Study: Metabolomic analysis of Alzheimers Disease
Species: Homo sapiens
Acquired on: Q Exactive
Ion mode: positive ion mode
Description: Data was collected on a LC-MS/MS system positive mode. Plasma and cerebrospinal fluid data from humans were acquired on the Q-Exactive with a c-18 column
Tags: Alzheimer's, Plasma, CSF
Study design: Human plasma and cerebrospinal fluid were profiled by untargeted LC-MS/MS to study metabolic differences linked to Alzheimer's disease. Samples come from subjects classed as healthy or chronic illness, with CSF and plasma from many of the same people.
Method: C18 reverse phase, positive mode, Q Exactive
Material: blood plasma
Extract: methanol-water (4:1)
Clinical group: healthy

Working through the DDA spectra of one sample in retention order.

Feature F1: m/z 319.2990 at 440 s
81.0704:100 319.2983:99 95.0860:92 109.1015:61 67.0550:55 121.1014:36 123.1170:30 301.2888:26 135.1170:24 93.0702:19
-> Not annotated.

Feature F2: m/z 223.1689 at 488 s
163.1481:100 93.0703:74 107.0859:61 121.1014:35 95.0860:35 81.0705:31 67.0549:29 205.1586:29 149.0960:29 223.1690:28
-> Composition C14H23O2+; not identified further. (p = 1.00).
Peaks:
- m/z 67.0549 C5H7+
- m/z 81.0705 C6H9+
- m/z 93.0703 C7H9+
- m/z 95.0860 C7H11+
- m/z 107.0859 C8H11+
- m/z 121.1014 C9H13+
- m/z 149.0960 C10H13O+ loss of C4H10O
- m/z 163.1481 C12H19+ loss of C2H4O2
- m/z 205.1586 C14H21O+ loss of H2O
- m/z 223.1690 C14H23O2+ (precursor)

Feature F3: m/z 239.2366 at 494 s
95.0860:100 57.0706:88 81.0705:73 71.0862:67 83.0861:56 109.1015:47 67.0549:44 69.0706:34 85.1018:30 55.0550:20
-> Composition C16H31O+; not identified further. Likely class: Fatty Acyls. (p = 1.00).
Peaks:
- m/z 55.0550 C4H7+
- m/z 57.0706 C4H9+
- m/z 67.0549 C5H7+
- m/z 69.0706 C5H9+
- m/z 71.0862 C5H11+
- m/z 81.0705 C6H9+
- m/z 83.0861 C6H11+
- m/z 85.1018 C6H13+
- m/z 95.0860 C7H11+
- m/z 109.1015 C8H13+

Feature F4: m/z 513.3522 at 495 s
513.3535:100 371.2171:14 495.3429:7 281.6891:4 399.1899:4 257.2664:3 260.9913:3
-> No confident match or formula.

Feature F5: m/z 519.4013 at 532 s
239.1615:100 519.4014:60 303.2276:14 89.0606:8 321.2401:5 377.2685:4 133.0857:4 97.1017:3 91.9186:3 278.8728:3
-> No confident match or formula.

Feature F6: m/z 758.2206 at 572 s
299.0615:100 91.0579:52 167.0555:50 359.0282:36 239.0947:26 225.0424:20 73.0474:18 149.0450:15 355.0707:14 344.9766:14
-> Unknown.

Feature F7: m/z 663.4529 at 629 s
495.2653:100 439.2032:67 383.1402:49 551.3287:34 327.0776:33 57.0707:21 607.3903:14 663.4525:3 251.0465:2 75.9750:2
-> Not annotated.

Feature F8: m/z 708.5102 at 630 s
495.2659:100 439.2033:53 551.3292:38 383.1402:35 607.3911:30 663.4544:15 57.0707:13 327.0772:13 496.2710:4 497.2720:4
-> Unassigned.

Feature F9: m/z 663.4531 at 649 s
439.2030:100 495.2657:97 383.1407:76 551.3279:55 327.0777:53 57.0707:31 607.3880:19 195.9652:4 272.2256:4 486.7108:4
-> Unassigned.
